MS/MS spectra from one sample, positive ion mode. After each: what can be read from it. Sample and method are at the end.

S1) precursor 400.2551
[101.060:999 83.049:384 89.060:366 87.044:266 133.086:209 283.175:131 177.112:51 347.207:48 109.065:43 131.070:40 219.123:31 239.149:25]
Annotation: Likely formula C17H34O9 ([M+NH4]+, ion C17H38NO9+). Confidence 0.96. RT 150 s.
Peak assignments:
- 347.207 = C17H31O7+
- 283.175 = C12H27O7+
- 177.112 = C8H17O4+
- 133.086 = C6H13O3+
- 131.070 = C6H11O3+
- 109.065 = C7H9O+
- 101.060 = C5H9O2+
- 89.060 = C4H9O2+
- 87.044 = C4H7O2+
- 83.049 = C5H7O+

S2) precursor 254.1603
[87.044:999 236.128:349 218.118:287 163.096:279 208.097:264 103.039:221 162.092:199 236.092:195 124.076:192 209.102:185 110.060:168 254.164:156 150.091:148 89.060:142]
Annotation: The ion is C10H24NO6+. Another ion of the same compound would help confirm this. Confidence 0.92. RT 37 s.
Peak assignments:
- 209.102 = C8H17O6+
- 163.096 = C7H15O4+
- 150.091 = C9H12NO+
- 124.076 = C7H10NO+
- 110.060 = C6H8NO+
- 103.039 = C4H7O3+
- 89.060 = C4H9O2+
- 87.044 = C4H7O2+

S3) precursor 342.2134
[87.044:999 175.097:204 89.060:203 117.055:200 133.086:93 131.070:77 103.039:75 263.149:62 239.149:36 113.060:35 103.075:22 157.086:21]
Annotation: Likely formula C14H28O8 ([M+NH4]+, ion C14H32NO8+). Confidence 0.99. RT 149 s.
Peak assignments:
- 263.149 = C12H23O6+
- 175.097 = C8H15O4+
- 133.086 = C6H13O3+
- 131.070 = C6H11O3+
- 117.055 = C5H9O3+
- 103.039 = C4H7O3+
- 89.060 = C4H9O2+
- 87.044 = C4H7O2+
Structure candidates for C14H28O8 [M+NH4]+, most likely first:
- formylmethyl hexaethylene glycol, O=CCOCCOCCOCCOCCOCCOCCO: 20%
- O=C(O)CCCOCCOCCOCCOCCOCCO (in silico): 4%
- 1,4,7,10,13,16-hexaoxacycloicosane-18,19-diol, OC1COCCOCCOCCOCCOCCOCC1O: 4%
- something else: 72%

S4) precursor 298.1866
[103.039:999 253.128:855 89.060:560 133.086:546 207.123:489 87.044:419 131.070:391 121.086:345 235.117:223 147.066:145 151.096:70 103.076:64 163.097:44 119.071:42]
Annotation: Likely formula C12H24O7 ([M+NH4]+, ion C12H28NO7+). Class: Carboxylic acids and derivatives. Confidence 0.97. RT 52 s.
Peak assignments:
- 253.128 = C10H21O7+
- 235.117 = C10H19O6+
- 207.123 = C9H19O5+
- 163.097 = C7H15O4+
- 151.096 = C6H15O4+
- 147.066 = C6H11O4+
- 133.086 = C6H13O3+
- 131.070 = C6H11O3+
- 121.086 = C5H13O3+
- 119.071 = C5H11O3+
- 103.076 = C5H11O2+
- 103.039 = C4H7O3+
- 89.060 = C4H9O2+
- 87.044 = C4H7O2+
Structure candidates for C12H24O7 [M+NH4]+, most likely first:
- CCOC(=O)COCCOCCOCCOCCO: 48%
- something else: 52%

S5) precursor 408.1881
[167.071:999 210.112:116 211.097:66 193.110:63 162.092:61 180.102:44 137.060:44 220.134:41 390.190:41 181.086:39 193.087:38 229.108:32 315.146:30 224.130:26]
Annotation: Likely formula C17H26O10 ([M+NH4]+, ion C17H30NO10+). Confidence 0.94. RT 35 s.
Peak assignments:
- 220.134 = C13H18NO2+
- 211.097 = C11H15O4+
- 210.112 = C11H16NO3+
- 180.102 = C10H14NO2+
- 167.071 = C9H11O3+
- 162.092 = C10H12NO+
- 137.060 = C8H9O2+
Structure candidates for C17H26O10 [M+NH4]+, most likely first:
- COc1cc(CC(O)CO)cc(OC)c1OC1OC(CO)C(O)C(O)C1O: 52%
- Todatriol glucoside, COc1cc(CC(O)COC2OC(CO)C(O)C(O)C2O)cc(O)c1OC: 10%
- COc1cc(CC(O)COC2OC(CO)C(O)C(O)C2O)cc(OC)c1O: 6%
- something else: 32%

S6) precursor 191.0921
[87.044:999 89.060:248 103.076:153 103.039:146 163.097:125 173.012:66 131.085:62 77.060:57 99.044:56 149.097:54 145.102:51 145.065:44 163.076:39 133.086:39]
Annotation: The ion is C8H15O5+. Confidence 0.99. RT 35 s.
Peak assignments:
- 163.097 = C7H15O4+
- 103.076 = C5H11O2+
- 103.039 = C4H7O3+
- 99.044 = C5H7O2+
- 89.060 = C4H9O2+
- 87.044 = C4H7O2+
- 77.060 = C3H9O2+

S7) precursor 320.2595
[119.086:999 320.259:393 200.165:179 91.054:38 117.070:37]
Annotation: The ion is C20H34NO2+. Confidence 0.93. RT 228 s.
Peak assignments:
- 320.259 = C20H34NO2+ (precursor)
- 200.165 = C11H22NO2+
- 119.086 = C9H11+

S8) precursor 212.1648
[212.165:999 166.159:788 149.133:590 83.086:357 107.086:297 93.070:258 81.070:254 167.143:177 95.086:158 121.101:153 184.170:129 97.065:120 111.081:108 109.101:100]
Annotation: The ion is C12H22NO2+. Confidence 1.00. RT 225 s.
Peak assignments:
- 212.165 = C12H22NO2+ (precursor)
- 184.170 = C11H22NO+
- 167.143 = C11H19O+
- 166.159 = C11H20N+
- 149.133 = C11H17+
- 121.101 = C9H13+
- 111.081 = C7H11O+
- 109.101 = C8H13+
- 107.086 = C8H11+
- 97.065 = C6H9O+
- 95.086 = C7H11+
- 93.070 = C7H9+
- 83.086 = C6H11+
- 81.070 = C6H9+

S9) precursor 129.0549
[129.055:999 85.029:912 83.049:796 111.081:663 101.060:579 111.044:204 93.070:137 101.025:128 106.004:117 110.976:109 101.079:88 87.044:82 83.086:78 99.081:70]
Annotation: The ion is C6H9O3+. Confidence 1.00. RT 29 s.
Peak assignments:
- 129.055 = C6H9O3+ (precursor)
- 111.044 = C6H7O2+
- 101.060 = C5H9O2+
- 87.044 = C4H7O2+
- 85.029 = C4H5O2+
- 83.049 = C5H7O+

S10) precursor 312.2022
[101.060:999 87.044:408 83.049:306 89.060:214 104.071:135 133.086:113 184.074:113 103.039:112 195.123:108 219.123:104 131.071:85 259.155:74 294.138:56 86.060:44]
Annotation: Likely formula C13H26O7 ([M+NH4]+, ion C13H30NO7+). Confidence 0.97. RT 121 s.
Peak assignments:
- 259.155 = C13H23O5+
- 219.123 = C10H19O5+
- 195.123 = C8H19O5+
- 133.086 = C6H13O3+
- 131.071 = C6H11O3+
- 103.039 = C4H7O3+
- 101.060 = C5H9O2+
- 89.060 = C4H9O2+
- 87.044 = C4H7O2+
- 83.049 = C5H7O+
Structure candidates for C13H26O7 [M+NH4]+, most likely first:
- CC(=O)COCCOCCOCCOCCOCCO: 23%
- something else: 77%

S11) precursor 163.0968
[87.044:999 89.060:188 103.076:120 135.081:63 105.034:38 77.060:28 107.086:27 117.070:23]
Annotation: Likely formula C7H14O4 ([M+H]+, ion C7H15O4+). Confidence 0.91. RT 32 s.
Peak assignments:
- 103.076 = C5H11O2+
- 89.060 = C4H9O2+
- 87.044 = C4H7O2+

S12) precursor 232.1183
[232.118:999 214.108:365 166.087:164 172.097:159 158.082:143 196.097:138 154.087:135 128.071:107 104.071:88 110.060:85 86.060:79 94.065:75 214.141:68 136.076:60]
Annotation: The ion is C10H18NO5+. Confidence 1.00. RT 27 s.
Peak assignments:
- 232.118 = C10H18NO5+ (precursor)
- 214.108 = C10H16NO4+
- 196.097 = C10H14NO3+
- 172.097 = C8H14NO3+
- 166.087 = C9H12NO2+
- 158.082 = C7H12NO3+
- 154.087 = C8H12NO2+
- 136.076 = C8H10NO+
- 128.071 = C6H10NO2+
- 110.060 = C6H8NO+
- 104.071 = C4H10NO2+
- 94.065 = C6H8N+
- 86.060 = C4H8NO+

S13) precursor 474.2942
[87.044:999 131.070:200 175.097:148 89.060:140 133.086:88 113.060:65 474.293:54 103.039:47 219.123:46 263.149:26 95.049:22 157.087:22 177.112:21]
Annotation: Likely formula C20H40O11 ([M+NH4]+, ion C20H44NO11+). Class: Organooxygen compounds. Confidence 0.97. RT 168 s.
Peak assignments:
- 474.293 = C20H44NO11+ (precursor)
- 219.123 = C10H19O5+
- 175.097 = C8H15O4+
- 133.086 = C6H13O3+
- 131.070 = C6H11O3+
- 113.060 = C6H9O2+
- 103.039 = C4H7O3+
- 89.060 = C4H9O2+
- 87.044 = C4H7O2+
Structure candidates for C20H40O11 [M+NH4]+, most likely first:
- CC(=O)OCCOCCOCCOCCOCCOCCOCCOCCOCCO (in silico): 23%
- something else: 77%

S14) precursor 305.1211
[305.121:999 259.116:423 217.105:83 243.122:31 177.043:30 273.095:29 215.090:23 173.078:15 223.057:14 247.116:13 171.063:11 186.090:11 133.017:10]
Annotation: Likely formula C11H22O8 ([M+Na]+, ion C11H22NaO8+). Confidence 0.93. RT 45 s.
Peak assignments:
- 305.121 = C11H22NaO8+ (precursor)
- 273.095 = C10H18NaO7+
- 259.116 = C10H20NaO6+
- 243.122 = C10H20NaO5+
- 217.105 = C8H18NaO5+
- 215.090 = C8H16NaO5+
Structure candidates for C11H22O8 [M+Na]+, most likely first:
- O=C(O)C(O)COCCOCCOCCOCCO (in silico): 20%
- something else: 80%

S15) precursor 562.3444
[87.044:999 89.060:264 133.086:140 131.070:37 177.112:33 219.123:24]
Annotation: Likely formula C24H48O13 ([M+NH4]+, ion C24H52NO13+). Class: Organooxygen compounds. Confidence 1.00. RT 189 s.
Peak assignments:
- 133.086 = C6H13O3+
- 89.060 = C4H9O2+
- 87.044 = C4H7O2+
Structure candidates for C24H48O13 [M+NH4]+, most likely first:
- CC(=O)OCCOCCOCCOCCOCCOCCOCCOCCOCCOCCOCCO (in silico): 22%
- something else: 78%

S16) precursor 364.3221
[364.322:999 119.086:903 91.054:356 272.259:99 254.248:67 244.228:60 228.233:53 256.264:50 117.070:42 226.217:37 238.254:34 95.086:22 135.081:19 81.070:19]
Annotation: The ion is C23H42NO2+. Class: Benzene and substituted derivatives. Confidence 1.00. RT 230 s.
Peak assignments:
- 364.322 = C23H42NO2+ (precursor)
- 272.259 = C16H34NO2+
- 256.264 = C16H34NO+
- 254.248 = C16H32NO+
- 244.228 = C14H30NO2+
- 228.233 = C14H30NO+
- 226.217 = C14H28NO+
- 119.086 = C9H11+
- 117.070 = C9H9+
- 91.054 = C7H7+

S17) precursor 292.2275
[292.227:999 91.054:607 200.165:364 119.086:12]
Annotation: Likely formula C18H29NO2 ([M+H]+, ion C18H30NO2+). Confidence 0.92. RT 199 s.
Peak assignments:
- 292.227 = C18H30NO2+ (precursor)
- 200.165 = C11H22NO2+
- 91.054 = C7H7+

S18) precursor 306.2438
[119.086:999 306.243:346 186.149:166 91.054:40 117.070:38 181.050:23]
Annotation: The ion is C19H32NO2+. Confidence 1.00. RT 212 s.
Peak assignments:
- 306.243 = C19H32NO2+ (precursor)
- 186.149 = C10H20NO2+
- 119.086 = C9H11+

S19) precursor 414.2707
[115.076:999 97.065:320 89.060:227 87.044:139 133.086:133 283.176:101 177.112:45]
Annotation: Likely formula C18H36O9 ([M+NH4]+, ion C18H40NO9+). Confidence 0.94. RT 167 s.
Peak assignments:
- 283.176 = C12H27O7+
- 177.112 = C8H17O4+
- 133.086 = C6H13O3+
- 115.076 = C6H11O2+
- 97.065 = C6H9O+
- 89.060 = C4H9O2+
- 87.044 = C4H7O2+
Structure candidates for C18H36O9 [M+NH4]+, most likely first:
- C=COCCOCCOCCOCCOCCOCCOCCOCCO: 17%
- CCCC(=O)OCCOCCOCCOCCOCCOCCOCCO: 8%
- CC(=O)CCOCCOCCOCCOCCOCCOCCOCCO (in silico): 4%
- something else: 71%

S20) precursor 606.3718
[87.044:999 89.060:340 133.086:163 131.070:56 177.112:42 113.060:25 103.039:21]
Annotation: Likely formula C26H52O14 ([M+NH4]+, ion C26H56NO14+). Class: Carboxylic acids and derivatives. Confidence 1.00. RT 194 s.
Peak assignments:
- 177.112 = C8H17O4+
- 133.086 = C6H13O3+
- 131.070 = C6H11O3+
- 89.060 = C4H9O2+
- 87.044 = C4H7O2+
Structure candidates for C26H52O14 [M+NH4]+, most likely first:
- CC(=O)OCCOCCOCCOCCOCCOCCOCCOCCOCCOCCOCCOCCO (in silico): 23%
- something else: 77%

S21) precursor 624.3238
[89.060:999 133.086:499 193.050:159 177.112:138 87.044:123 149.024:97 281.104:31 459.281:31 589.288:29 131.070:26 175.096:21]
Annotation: Likely formula C28H46O14 ([M+NH4]+, ion C28H50NO14+). Class: Benzene and substituted derivatives. Confidence 0.99. RT 212 s.
Peak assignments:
- 193.050 = C10H9O4+
- 177.112 = C8H17O4+
- 149.024 = C8H5O3+
- 133.086 = C6H13O3+
- 89.060 = C4H9O2+
- 87.044 = C4H7O2+
Structure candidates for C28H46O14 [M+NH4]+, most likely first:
- O=C(O)c1ccccc1C(=O)OCCOCCOCCOCCOCCOCCOCCOCCOCCOCCO (in silico): 11%
- something else: 89%

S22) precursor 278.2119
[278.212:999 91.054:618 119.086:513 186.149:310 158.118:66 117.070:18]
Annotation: The ion is C17H28NO2+. Confidence 0.99. RT 180 s.
Peak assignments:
- 278.212 = C17H28NO2+ (precursor)
- 186.149 = C10H20NO2+
- 158.118 = C8H16NO2+
- 119.086 = C9H11+
- 91.054 = C7H7+

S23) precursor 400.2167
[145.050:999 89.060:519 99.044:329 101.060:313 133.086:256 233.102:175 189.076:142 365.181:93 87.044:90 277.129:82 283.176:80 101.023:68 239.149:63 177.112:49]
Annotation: Likely formula C16H30O10 ([M+NH4]+, ion C16H34NO10+). Confidence 0.97. RT 155 s.
Peak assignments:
- 365.181 = C16H29O9+
- 283.176 = C12H27O7+
- 239.149 = C10H23O6+
- 189.076 = C8H13O5+
- 177.112 = C8H17O4+
- 145.050 = C6H9O4+
- 133.086 = C6H13O3+
- 101.060 = C5H9O2+
- 101.023 = C4H5O3+
- 99.044 = C5H7O2+
- 89.060 = C4H9O2+
- 87.044 = C4H7O2+
Structure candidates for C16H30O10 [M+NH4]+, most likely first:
- O=C(O)CCC(=O)OCCOCCOCCOCCOCCOCCO (in silico): 14%
- O=C(O)CCOCCOCCOCCOCCOCCOCCC(=O)O: 3%
- something else: 83%

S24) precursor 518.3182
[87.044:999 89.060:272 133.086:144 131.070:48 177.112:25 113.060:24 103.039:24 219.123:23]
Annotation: Likely formula C22H44O12 ([M+NH4]+, ion C22H48NO12+). Class: Carboxylic acids and derivatives. Confidence 1.00. RT 185 s.
Peak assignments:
- 133.086 = C6H13O3+
- 131.070 = C6H11O3+
- 89.060 = C4H9O2+
- 87.044 = C4H7O2+
Structure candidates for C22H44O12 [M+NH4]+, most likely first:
- CC(=O)OCCOCCOCCOCCOCCOCCOCCOCCOCCOCCO (in silico): 21%
- COC(=O)CCOCCOCCOCCOCCOCCOCCOCCOCCOCCO: 3%
- something else: 76%

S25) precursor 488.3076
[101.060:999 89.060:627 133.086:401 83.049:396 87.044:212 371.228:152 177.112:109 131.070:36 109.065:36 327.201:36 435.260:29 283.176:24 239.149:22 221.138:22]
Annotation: Likely formula C21H42O11 ([M+NH4]+, ion C21H46NO11+). Confidence 0.98. RT 164 s.
Peak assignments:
- 371.228 = C16H35O9+
- 177.112 = C8H17O4+
- 133.086 = C6H13O3+
- 101.060 = C5H9O2+
- 89.060 = C4H9O2+
- 87.044 = C4H7O2+
- 83.049 = C5H7O+

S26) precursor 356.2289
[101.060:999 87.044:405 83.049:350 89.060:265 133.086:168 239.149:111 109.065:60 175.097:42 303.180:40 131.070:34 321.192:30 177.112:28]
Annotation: Likely formula C15H30O8 ([M+NH4]+, ion C15H34NO8+). Confidence 0.98. RT 140 s.
Peak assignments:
- 239.149 = C10H23O6+
- 175.097 = C8H15O4+
- 133.086 = C6H13O3+
- 109.065 = C7H9O+
- 101.060 = C5H9O2+
- 89.060 = C4H9O2+
- 87.044 = C4H7O2+
- 83.049 = C5H7O+

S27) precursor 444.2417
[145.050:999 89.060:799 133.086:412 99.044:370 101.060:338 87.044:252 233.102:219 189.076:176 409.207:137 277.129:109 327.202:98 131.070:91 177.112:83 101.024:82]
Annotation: Likely formula C18H34O11 ([M+NH4]+, ion C18H38NO11+). Confidence 0.99. RT 164 s.
Peak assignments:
- 409.207 = C18H33O10+
- 327.202 = C14H31O8+
- 233.102 = C10H17O6+
- 189.076 = C8H13O5+
- 177.112 = C8H17O4+
- 145.050 = C6H9O4+
- 133.086 = C6H13O3+
- 131.070 = C6H11O3+
- 101.060 = C5H9O2+
- 101.024 = C4H5O3+
- 99.044 = C5H7O2+
- 89.060 = C4H9O2+
- 87.044 = C4H7O2+
Structure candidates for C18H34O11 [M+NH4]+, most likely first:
- O=C(O)CCC(=O)OCCOCCOCCOCCOCCOCCOCCO (in silico): 15%
- something else: 85%

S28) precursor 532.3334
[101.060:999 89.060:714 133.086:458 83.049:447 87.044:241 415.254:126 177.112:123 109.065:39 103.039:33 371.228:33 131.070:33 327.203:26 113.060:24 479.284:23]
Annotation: Likely formula C23H46O12 ([M+NH4]+, ion C23H50NO12+). Confidence 0.92. RT 170 s.
Peak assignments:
- 415.254 = C18H39O10+
- 177.112 = C8H17O4+
- 133.086 = C6H13O3+
- 101.060 = C5H9O2+
- 89.060 = C4H9O2+
- 87.044 = C4H7O2+
- 83.049 = C5H7O+
Structure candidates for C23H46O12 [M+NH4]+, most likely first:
- COC(=O)CCCOCCOCCOCCOCCOCCOCCOCCOCCOCCO (in silico): 4%
- CCOC(=O)CCOCCOCCOCCOCCOCCOCCOCCOCCOCCO: 4%
- OCCOCCOCCOCCOCCOCCOCCOCCOCCOCCOCC1CO1: 3%
- something else: 89%

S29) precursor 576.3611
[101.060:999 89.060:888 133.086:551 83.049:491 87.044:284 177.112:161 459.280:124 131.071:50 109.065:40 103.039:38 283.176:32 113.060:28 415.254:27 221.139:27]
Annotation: Likely formula C25H50O13 ([M+NH4]+, ion C25H54NO13+). Confidence 0.95. RT 175 s.
Peak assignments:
- 459.280 = C20H43O11+
- 177.112 = C8H17O4+
- 133.086 = C6H13O3+
- 131.071 = C6H11O3+
- 109.065 = C7H9O+
- 101.060 = C5H9O2+
- 89.060 = C4H9O2+
- 87.044 = C4H7O2+
- 83.049 = C5H7O+
Structure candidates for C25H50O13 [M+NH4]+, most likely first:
- COC(=O)CCCOCCOCCOCCOCCOCCOCCOCCOCCOCCOCCO (in silico): 7%
- CCOC(=O)CCOCCOCCOCCOCCOCCOCCOCCOCCOCCOCCO: 5%
- COCCOCCOCCOCCOCCOCCOCCOCCOCCOCCOCCC(=O)OC: 3%
- something else: 85%

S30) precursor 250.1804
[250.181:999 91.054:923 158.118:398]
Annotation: Likely formula C15H23NO2 ([M+H]+, ion C15H24NO2+). Confidence 0.94. RT 135 s.
Peak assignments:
- 250.181 = C15H24NO2+ (precursor)
- 158.118 = C8H16NO2+
- 91.054 = C7H7+

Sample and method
Organism listed for the study: Homo sapiens
Instrument: Q Exactive
Preparation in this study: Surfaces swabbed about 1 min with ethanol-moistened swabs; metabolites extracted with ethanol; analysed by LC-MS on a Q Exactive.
Material: surface swab
Setting: house
Extract: ethanol
Study: Homechem LCMS data
Tags: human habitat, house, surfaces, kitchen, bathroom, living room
